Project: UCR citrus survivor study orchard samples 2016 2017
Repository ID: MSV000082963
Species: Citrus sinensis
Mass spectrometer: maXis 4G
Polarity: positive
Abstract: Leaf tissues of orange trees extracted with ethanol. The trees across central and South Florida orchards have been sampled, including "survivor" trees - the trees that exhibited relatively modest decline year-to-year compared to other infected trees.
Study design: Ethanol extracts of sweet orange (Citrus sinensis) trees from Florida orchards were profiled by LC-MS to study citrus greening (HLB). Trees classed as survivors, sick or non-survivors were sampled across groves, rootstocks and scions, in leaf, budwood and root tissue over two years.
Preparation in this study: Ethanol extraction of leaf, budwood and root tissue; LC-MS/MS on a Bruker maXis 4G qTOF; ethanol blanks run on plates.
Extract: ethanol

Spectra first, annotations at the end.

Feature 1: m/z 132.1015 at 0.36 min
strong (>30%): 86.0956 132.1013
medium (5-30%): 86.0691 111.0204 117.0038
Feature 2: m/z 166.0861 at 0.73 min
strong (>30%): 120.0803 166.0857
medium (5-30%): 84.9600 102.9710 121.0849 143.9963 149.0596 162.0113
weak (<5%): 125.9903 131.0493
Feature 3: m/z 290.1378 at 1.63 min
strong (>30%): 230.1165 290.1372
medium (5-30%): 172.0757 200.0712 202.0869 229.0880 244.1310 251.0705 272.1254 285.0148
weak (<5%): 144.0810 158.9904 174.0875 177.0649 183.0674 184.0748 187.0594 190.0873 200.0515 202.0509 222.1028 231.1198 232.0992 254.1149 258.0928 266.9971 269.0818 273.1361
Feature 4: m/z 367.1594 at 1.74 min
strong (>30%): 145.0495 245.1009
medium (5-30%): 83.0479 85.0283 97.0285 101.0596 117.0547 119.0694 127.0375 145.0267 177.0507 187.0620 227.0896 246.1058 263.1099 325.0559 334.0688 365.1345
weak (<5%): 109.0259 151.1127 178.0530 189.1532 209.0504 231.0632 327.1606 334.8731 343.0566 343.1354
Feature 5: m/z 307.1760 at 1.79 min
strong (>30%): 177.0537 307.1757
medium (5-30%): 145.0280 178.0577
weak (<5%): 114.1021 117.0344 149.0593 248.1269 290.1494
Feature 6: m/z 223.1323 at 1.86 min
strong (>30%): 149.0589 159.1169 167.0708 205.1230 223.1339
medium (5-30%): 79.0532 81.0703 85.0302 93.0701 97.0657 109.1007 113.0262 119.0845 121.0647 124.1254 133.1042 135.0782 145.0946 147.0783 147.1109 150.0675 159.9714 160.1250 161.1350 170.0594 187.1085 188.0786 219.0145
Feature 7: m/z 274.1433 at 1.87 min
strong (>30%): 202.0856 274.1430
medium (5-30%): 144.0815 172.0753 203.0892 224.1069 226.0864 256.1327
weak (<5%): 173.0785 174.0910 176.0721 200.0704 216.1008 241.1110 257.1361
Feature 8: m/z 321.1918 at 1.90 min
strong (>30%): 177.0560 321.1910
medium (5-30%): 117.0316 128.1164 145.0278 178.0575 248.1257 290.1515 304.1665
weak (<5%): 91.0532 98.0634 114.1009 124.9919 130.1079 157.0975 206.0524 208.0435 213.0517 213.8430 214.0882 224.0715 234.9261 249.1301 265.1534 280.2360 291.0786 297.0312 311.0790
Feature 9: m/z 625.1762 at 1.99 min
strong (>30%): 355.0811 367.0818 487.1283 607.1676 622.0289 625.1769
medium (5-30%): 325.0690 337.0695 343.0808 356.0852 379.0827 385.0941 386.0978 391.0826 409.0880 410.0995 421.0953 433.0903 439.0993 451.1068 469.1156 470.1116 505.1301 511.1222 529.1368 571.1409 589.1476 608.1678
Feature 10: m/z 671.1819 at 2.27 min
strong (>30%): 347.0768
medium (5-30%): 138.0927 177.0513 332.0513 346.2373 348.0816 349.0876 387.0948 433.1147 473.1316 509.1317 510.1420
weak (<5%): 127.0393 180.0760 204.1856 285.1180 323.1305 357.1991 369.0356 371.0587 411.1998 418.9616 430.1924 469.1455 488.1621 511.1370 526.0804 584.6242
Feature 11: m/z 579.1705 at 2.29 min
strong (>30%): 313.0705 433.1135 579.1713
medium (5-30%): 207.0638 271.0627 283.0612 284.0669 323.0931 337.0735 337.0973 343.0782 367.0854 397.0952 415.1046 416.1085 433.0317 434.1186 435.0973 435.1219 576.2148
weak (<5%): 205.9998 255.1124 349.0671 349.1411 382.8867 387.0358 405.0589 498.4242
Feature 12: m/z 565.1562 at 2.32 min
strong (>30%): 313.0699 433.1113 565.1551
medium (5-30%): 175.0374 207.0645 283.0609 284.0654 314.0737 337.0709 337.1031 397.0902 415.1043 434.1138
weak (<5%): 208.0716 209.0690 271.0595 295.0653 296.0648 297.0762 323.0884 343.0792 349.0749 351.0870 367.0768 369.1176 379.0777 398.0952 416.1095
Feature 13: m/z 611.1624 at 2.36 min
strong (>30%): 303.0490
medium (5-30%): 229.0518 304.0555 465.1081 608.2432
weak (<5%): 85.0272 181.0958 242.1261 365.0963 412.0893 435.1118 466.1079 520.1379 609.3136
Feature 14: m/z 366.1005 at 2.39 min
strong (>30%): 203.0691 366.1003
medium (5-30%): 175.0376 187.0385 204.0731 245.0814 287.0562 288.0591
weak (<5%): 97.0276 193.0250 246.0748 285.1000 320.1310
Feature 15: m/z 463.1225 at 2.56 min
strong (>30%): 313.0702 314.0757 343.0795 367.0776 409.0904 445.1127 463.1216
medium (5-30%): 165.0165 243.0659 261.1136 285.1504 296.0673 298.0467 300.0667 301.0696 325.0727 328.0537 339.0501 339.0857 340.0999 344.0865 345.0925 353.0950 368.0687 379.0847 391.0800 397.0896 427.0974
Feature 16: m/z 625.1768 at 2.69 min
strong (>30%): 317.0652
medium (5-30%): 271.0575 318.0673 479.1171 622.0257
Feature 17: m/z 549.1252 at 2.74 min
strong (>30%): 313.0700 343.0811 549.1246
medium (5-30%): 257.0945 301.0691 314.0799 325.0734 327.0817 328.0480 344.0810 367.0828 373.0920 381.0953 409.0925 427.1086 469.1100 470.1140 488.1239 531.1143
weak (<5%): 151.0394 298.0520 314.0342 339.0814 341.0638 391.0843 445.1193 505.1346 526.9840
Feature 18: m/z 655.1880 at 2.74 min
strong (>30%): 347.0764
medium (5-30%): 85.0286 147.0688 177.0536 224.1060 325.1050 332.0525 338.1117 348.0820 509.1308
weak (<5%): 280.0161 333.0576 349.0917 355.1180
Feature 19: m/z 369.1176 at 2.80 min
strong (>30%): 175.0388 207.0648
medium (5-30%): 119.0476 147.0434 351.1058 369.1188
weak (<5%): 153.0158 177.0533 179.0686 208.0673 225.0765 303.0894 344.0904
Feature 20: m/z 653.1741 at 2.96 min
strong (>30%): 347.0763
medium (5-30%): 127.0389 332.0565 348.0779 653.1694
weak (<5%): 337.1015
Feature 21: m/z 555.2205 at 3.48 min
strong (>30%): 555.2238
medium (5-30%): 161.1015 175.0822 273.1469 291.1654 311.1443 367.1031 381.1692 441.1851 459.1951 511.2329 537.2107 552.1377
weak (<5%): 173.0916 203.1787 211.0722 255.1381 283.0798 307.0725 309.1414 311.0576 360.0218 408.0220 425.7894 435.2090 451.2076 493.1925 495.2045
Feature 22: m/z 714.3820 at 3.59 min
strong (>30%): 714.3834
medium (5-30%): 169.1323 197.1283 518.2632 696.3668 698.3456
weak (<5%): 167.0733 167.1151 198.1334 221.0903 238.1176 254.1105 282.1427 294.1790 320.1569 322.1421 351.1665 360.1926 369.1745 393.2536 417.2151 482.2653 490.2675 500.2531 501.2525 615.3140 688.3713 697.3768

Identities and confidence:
1 (132.1015): Ion C6H14NO2+, likely [M+H]+ of C6H13NO2; structure open. Class: Carboxylic acids and derivatives. Confidence 0.95.
Fragment ions: 132.1013 = C6H14NO2+ (precursor); 86.0956 = C5H12N+ (loss of CH2O2)
Structure candidates for C6H13NO2 [M+H]+, most likely first: Isoleucine, CCC(C)C(N)C(=O)O (0.30); Leucine, CC(C)CC(N)C(=O)O (0.04); not listed (0.66)
2 (166.0861): Phenylalanine, NC(Cc1ccccc1)C(=O)O; C9H11NO2, [M+H]+. No standard was run.
Fragment ions: 166.0857 = C9H12NO2+ (precursor); 149.0596 = C9H9O2+ (loss of NH3); 131.0493 = C9H7O+ (loss of H2O + NH3); 120.0803 = C8H10N+ phenylalanine immonium
Structure candidates for C9H11NO2 [M+H]+, most likely first: Phenylalanine, NC(Cc1ccccc1)C(=O)O (0.97); not listed (0.03)
3 (290.1378): Ion C16H20NO4+, likely [M+H]+ of C16H19NO4; structure open. Class: Quinolines and derivatives.
Fragment ions: 290.1372 = C16H20NO4+ (precursor); 244.1310 = C15H18NO2+ (loss of CH2O2); 230.1165 = C14H16NO2+ (loss of C2H4O2); 202.0869 = C12H12NO2+ (loss of C4H8O2); 200.0712 = C12H10NO2+ (loss of C4H10O2); 184.0748 = C12H10NO+; 172.0757 = C11H10NO+; 144.0810 = C10H10N+
4 (367.1594): Ion C15H27O10+, likely [M+H]+ of C15H26O10; structure open.
Fragment ions: 245.1009 = C11H17O6+; 145.0495 = C6H9O4+; 119.0694 = C5H11O3+; 117.0547 = C5H9O3+; 101.0596 = C5H9O2+; 97.0285 = C5H5O2+; 85.0283 = C4H5O2+; 83.0479 = C5H7O+
5 (307.1760): Level 3: C15H22N4O3 | [M+H]+ | Feruloyl agmatine or isomer | COc1cc(C=CC(=O)NCCCCN=C(N)N)ccc1O.
Fragment ions: 307.1757 = C15H23N4O3+ (precursor); 290.1494 = C15H20N3O3+ (loss of NH3); 248.1269 = C14H18NO3+ (loss of CH5N3); 177.0537 = C10H9O3+; 149.0593 = C9H9O2+; 145.0280 = C9H5O2+; 114.1021 = C5H12N3+
6 (223.1323): Ion formula C13H19O3+; adduct and structure open.
Fragment ions: 223.1339 = C13H19O3+ (precursor); 205.1230 = C13H17O2+ (loss of H2O); 167.0708 = C9H11O3+ (loss of C4H8); 159.1169 = C12H15+ (loss of CH2O2 + H2O); 149.0589 = C9H9O2+ (loss of C4H10O); 121.0647 = C8H9O+; 119.0845 = C9H11+; 109.1007 = C8H13+; 93.0701 = C7H9+; 81.0703 = C6H9+; 79.0532 = C6H7+
7 (274.1433): Level 3: related to the [M+H]+ ion of Ribalinine, Cn1c2c(c(=O)c3ccccc31)CC(O)C(C)(C)O2, with +CH2 (+14.0157 Da). 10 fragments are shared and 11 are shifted. Ion C16H20NO3+, neutral C16H19NO3. The link is tentative.
Fragment ions: 274.1430 = C16H20NO3+ (precursor); 256.1327 = C16H18NO2+ (loss of H2O); 226.0864 = C14H12NO2+ (loss of C2H8O); 224.1069 = C15H14NO+ (loss of CH6O2); 216.1008 = C13H14NO2+ (loss of C3H6O); 202.0856 = C12H12NO2+ (loss of C4H8O); 200.0704 = C12H10NO2+ (loss of C4H10O); 174.0910 = C11H12NO+; 172.0753 = C11H10NO+
8 (321.1918): Ion C16H25N4O3+, likely [M+H]+ of C16H24N4O3; structure open.
Fragment ions: 321.1910 = C16H25N4O3+ (precursor); 304.1665 = C16H22N3O3+ (loss of NH3); 265.1534 = C14H21N2O3+ (loss of C2H4N2); 248.1257 = C12H16N4O2+•; 177.0560 = C13H7N+•; 145.0278 = C9H5O2+
Structure candidates for C16H24N4O3 [M+H]+, most likely first: CN=C(N)NCCCCNC(=O)C=Cc1ccc(O)c(OC)c1 (in silico) (0.20); not listed (0.80)
9 (625.1762): Ion formula C28H33O16+; adduct and structure open. Confidence 1.00.
Fragment ions: 625.1769 = C28H33O16+ (precursor); 607.1676 = C28H31O15+ (loss of H2O); 571.1409 = C28H27O13+ (loss of 3 H2O); 511.1222 = C26H23O11+; 505.1301 = C24H25O12+; 487.1283 = C17H27O16+; 469.1156 = C17H25O15+; 451.1068 = C17H23O14+; 421.0953 = C16H21O13+; 410.0995 = C22H18O8+•; 385.0941 = C13H21O13+; 367.0818 = C20H15O7+; 355.0811 = C19H15O7+; 343.0808 = C18H15O7+; 337.0695 = C19H13O6+; 325.0690 = C18H13O6+
10 (671.1819): Ion C29H35O18+, likely [M+H]+ of C29H34O18; structure open. Confidence 0.93.
Fragment ions: 469.1455 = C25H25O9+; 433.1147 = C21H21O10+; 411.1998 = C21H31O8+; 347.0768 = C17H15O8+
11 (579.1705): Vitexin-2''-O-rhamnoside, CC1OC(OC2C(c3c(O)cc(O)c4c(=O)cc(-c5ccc(O)cc5)oc34)OC(CO)C(O)C2O)C(O)C(O)C1O or a close isomer (C27H30O14, [M+H]+). Confidence 0.94.
Fragment ions: 579.1713 = C27H31O14+ (precursor); 433.1135 = C21H21O10+; 415.1046 = C14H23O14+; 397.0952 = C14H21O13+; 387.0358 = C18H11O10+; 367.0854 = C13H19O12+; 349.1411 = C22H21O4+; 343.0782 = C18H15O7+; 337.0973 = C9H21O13+; 337.0735 = C12H17O11+; 313.0705 = C17H13O6+; 284.0669 = C16H12O5+•; 283.0612 = C16H11O5+; 207.0638 = C11H11O4+
Structure candidates for C27H30O14 [M+H]+, most likely first: Vitexin-2''-O-rhamnoside, CC1OC(OC2C(c3c(O)cc(O)c4c(=O)cc(-c5ccc(O)cc5)oc34)OC(CO)C(O)C2O)C(O)C(O)C1O (0.44); CC1OC(Oc2ccccc2-c2cc(=O)c3c(O)cc(O)c(C4OC(CO)C(O)C(O)C4O)c3o2)C(O)C(O)C1O (0.04); not listed (0.52)
12 (565.1562): Ion formula C26H29O14+; adduct and structure open. Confidence 1.00.
Fragment ions: 565.1551 = C26H29O14+ (precursor); 433.1113 = C21H21O10+; 415.1043 = C14H23O14+; 397.0902 = C21H17O8+; 369.1176 = C17H21O9+; 351.0870 = C20H15O6+; 349.0749 = C13H17O11+; 343.0792 = C18H15O7+; 337.0709 = C19H13O6+; 323.0884 = C19H15O5+; 313.0699 = C17H13O6+; 297.0762 = C17H13O5+; 295.0653 = C10H15O10+; 284.0654 = C16H12O5+•; 283.0609 = C16H11O5+; 271.0595 = C15H11O5+; 207.0645 = C11H11O4+; 175.0374 = C10H7O3+
13 (611.1624): Ion formula C27H31O16+; adduct and structure open.
Fragment ions: 304.0555 = C15H12O7+•; 303.0490 = C15H11O7+; 85.0272 = C4H5O2+
14 (366.1005): Ion formula C17H20NO6S+; adduct and structure open.
Fragment ions: 366.1003 = C17H20NO6S+ (precursor); 287.0562 = C12H15O6S+ (loss of C5H5N); 245.0814 = C14H13O4+; 203.0691 = C12H11O3+; 187.0385 = C11H7O3+; 175.0376 = C10H7O3+; 97.0276 = C5H5O2+
15 (463.1225): Ion formula C22H23O11+; adduct and structure open. Class: Flavonoids. Confidence 1.00.
Fragment ions: 463.1216 = C22H23O11+ (precursor); 445.1127 = C22H21O10+ (loss of H2O); 409.0904 = C22H17O8+ (loss of 3 H2O); 397.0896 = C21H17O8+ (loss of CH6O3); 391.0800 = C22H15O7+ (loss of H8O4); 344.0865 = C18H16O7+•; 343.0795 = C18H15O7+; 339.0857 = C19H15O6+; 313.0702 = C17H13O6+; 301.0696 = C16H13O6+; 298.0467 = C16H10O6+•; 296.0673 = C17H12O5+•; 243.0659 = C14H11O4+
16 (625.1768): [M+H]+ of C28H32O16. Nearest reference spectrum isorhamnetin-3-O-rutinoside, COc1cc(-c2oc3cc(O)cc(O)c3c(=O)c2OC2OC(COC3OC(C)C(O)C(O)C3O)C(O)C(O)C2O)ccc1O; the fit is partial, so an isomer is as likely. Alternative with the same formula: Isorhamnetin 3-O-neohesperidoside (COc1cc(-c2oc3cc(O)cc(O)c3c(=O)c2OC2OC(CO)C(O)C(O)C2OC2OC(C)C(O)C(O)C2O)ccc1O).
Fragment ions: 479.1171 = C22H23O12+; 317.0652 = C16H13O7+
17 (549.1252): Ion C25H25O14+, likely [M+H]+ of C25H24O14; structure open.
Fragment ions: 549.1246 = C25H25O14+ (precursor); 531.1143 = C25H23O13+ (loss of H2O); 505.1346 = C24H25O12+ (loss of CO2); 469.1100 = C24H21O10+ (loss of CH4O4); 409.0925 = C22H17O8+; 391.0843 = C15H19O12+; 381.0953 = C21H17O7+; 373.0920 = C19H17O8+; 343.0811 = C18H15O7+; 341.0638 = C18H13O7+; 313.0700 = C17H13O6+; 301.0691 = C16H13O6+; 257.0945 = C19H13O+; 151.0394 = C8H7O3+
18 (655.1880): Ion formula C29H35O17+; adduct and structure open.
Fragment ions: 509.1308 = C23H25O13+; 355.1180 = C20H19O6+; 347.0764 = C17H15O8+; 332.0525 = C16H12O8+•; 325.1050 = C19H17O5+; 177.0536 = C10H9O3+; 85.0286 = C4H5O2+
19 (369.1176): Ion formula C17H21O9+; adduct and structure open.
Fragment ions: 369.1188 = C17H21O9+ (precursor); 351.1058 = C17H19O8+ (loss of H2O); 225.0765 = C11H13O5+; 207.0648 = C11H11O4+; 175.0388 = C10H7O3+; 147.0434 = C9H7O2+
20 (653.1741): Ion formula C29H33O17+; adduct and structure open.
Fragment ions: 653.1694 = C29H33O17+ (precursor); 347.0763 = C17H15O8+; 127.0389 = C6H7O3+
21 (555.2205): Level 4: C24H28FN10O5+.
Fragment ions: 555.2238 = C24H28FN10O5+ (precursor); 537.2107 = C24H26FN10O4+ (loss of H2O); 511.2329 = C23H28FN10O3+ (loss of CO2); 493.1925 = C23H25N8O5+ (loss of CH3FN2); 459.1951 = C19H25N9O5+•; 441.1851 = C21H25N6O5+; 175.0822 = C5H11N4O3+; 173.0916 = C7H13N2O3+
22 (714.3820): Ion C35H52N7O9+, likely [M+H]+ of C35H51N7O9; structure open. Class: Carboxylic acids and derivatives.
Fragment ions: 714.3834 = C35H52N7O9+ (precursor); 698.3456 = C34H48N7O9+ (loss of CH4); 697.3768 = C35H51N7O8+•; 696.3668 = C35H50N7O8+ (loss of H2O); 615.3140 = C30H43N6O8+ (loss of C5H9NO); 518.2632 = C30H36N3O5+; 501.2525 = C22H37N4O9+; 417.2151 = C26H29N2O3+; 393.2536 = C25H33N2O2+; 351.1665 = C16H23N4O5+; 238.1176 = C11H16N3O3+; 197.1283 = C10H17N2O2+; 169.1323 = C9H17N2O+; 167.1151 = C7H13N5+•; 167.0733 = C12H9N+•
Structure candidates for C35H51N7O9 [M+H]+, most likely first: CC(C)C1NC(=O)C2CCCN2C(=O)C(C(C)C)NC(=O)C2CCCN2C(=O)C(C(C)O)NC(=O)CNC(=O)C(Cc2ccc(O)cc2)NC1=O (in silico) (0.21); not listed (0.79)
